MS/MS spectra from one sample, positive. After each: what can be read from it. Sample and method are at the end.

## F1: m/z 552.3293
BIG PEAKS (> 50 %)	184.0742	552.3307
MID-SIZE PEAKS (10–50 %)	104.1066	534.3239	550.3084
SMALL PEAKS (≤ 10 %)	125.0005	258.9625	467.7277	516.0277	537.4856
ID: Ion formula C26H51NO9P+; adduct and structure open. Estimated probability 0.97. Observed at 6.0 min.

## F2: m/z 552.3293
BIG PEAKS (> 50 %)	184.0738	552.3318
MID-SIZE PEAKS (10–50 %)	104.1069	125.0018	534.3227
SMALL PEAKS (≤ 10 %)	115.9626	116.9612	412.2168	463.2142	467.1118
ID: Ion formula C26H51NO9P+; adduct and structure open. Estimated probability 0.93. Observed at 6.2 min.

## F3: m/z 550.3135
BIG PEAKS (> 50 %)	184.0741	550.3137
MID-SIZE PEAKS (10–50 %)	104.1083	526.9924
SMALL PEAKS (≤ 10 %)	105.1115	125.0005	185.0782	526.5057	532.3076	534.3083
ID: Ion formula C26H49NO9P+; adduct and structure open. Likely class: Glycerophospholipids. Estimated probability 0.99. Observed at 6.3 min.

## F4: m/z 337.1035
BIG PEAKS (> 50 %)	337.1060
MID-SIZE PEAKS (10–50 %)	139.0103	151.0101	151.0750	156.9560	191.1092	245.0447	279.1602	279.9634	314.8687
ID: Unassigned. Observed at 6.3 min.

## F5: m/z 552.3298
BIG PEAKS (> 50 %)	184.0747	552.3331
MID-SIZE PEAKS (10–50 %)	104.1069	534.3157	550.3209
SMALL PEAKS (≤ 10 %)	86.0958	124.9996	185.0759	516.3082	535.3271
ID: Ion formula C26H51NO9P+; adduct and structure open. Estimated probability 0.98. Observed at 6.4 min.

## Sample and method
Organism or sample type: Mus musculus
Instrument: maXis 4G
Setting: specific-pathogen-free
Extract: methanol
Dose: undiluted
Material: portal vein blood plasma
Dataset: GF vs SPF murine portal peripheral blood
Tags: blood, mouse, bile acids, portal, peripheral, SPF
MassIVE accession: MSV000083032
